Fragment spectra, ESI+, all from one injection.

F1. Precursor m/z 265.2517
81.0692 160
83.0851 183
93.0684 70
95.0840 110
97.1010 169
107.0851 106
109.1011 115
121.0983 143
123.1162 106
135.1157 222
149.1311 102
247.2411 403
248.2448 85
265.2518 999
Composition C18H33O+; not identified further. Class: Fatty Acyls. (p = 1.00). tR 388 s.
Peak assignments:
- 81.0692 C6H9+
- 83.0851 C6H11+
- 97.1010 C7H13+
- 107.0851 C8H11+
- 109.1011 C8H13+
- 123.1162 C9H15+
- 135.1157 C10H15+
- 247.2411 C18H31+
- 265.2518 C18H33O+ (precursor)

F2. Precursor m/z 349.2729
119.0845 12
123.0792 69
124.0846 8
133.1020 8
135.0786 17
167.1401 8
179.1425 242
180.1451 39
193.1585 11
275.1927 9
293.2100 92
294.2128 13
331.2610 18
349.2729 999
Composition C22H37O3+; not identified further. (p = 0.99). tR 390 s.
Peak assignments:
- 119.0845 C9H11+
- 123.0792 C8H11O+
- 179.1425 C12H19O+
- 193.1585 C13H21O+
- 293.2100 C18H29O3+
- 331.2610 C22H35O2+
- 349.2729 C22H37O3+ (precursor)

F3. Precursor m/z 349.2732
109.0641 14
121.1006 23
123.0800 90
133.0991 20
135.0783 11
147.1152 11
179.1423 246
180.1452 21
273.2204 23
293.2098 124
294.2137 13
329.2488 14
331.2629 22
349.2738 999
Composition C22H37O3+; not identified further. (p = 0.99). tR 392 s.
Peak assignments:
- 109.0641 C7H9O+
- 121.1006 C9H13+
- 123.0800 C8H11O+
- 179.1423 C12H19O+
- 273.2204 C19H29O+
- 293.2098 C18H29O3+
- 331.2629 C22H35O2+
- 349.2738 C22H37O3+ (precursor)

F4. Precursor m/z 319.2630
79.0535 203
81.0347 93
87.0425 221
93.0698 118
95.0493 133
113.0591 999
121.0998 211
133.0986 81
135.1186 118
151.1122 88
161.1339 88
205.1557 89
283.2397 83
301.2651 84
Composition C21H35O2+; not identified further. (p = 0.92). tR 395 s.
Candidates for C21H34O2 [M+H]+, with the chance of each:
- 0.33 3alpha-hydroxy-5alpha-pregnan-20-one, CC(=O)C1CCC2C3CCC4CC(O)CCC4(C)C3CCC12C
- 0.07 5alpha-pregnan-20beta-ol-3-one, CC(O)C1CCC2C3CCC4CC(=O)CCC4(C)C3CCC12C
- 0.06 CC12CCC3C(CCC4C5CCCC43CCC5O)C1CCC2O
- 0.54 not listed
Peak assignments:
- 79.0535 C6H7+
- 93.0698 C7H9+
- 95.0493 C6H7O+
- 113.0591 C6H9O2+
- 151.1122 C10H15O+
- 283.2397 C21H31+

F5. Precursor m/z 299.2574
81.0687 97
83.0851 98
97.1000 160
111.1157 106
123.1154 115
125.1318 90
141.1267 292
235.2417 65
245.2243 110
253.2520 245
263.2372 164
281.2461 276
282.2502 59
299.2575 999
Composition C18H35O3+; not identified further. (p = 1.00). tR 397 s.
Peak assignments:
- 83.0851 C6H11+
- 111.1157 C8H15+
- 125.1318 C9H17+
- 141.1267 C9H17O+
- 235.2417 C17H31+
- 253.2520 C17H33O+
- 263.2372 C18H31O+
- 281.2461 C18H33O2+
- 299.2575 C18H35O3+ (precursor)

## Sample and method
Organism or sample type: Homo sapiens
MS platform: maXis impact HD
Preparation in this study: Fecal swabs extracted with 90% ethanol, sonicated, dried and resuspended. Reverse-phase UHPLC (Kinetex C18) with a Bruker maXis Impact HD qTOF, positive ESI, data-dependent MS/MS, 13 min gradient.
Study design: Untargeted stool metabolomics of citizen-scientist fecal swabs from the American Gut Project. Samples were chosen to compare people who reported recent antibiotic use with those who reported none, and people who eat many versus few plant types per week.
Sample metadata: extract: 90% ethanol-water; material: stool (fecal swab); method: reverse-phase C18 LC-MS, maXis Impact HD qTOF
Project: American Gut Phase 1 - Metabolomics
Repository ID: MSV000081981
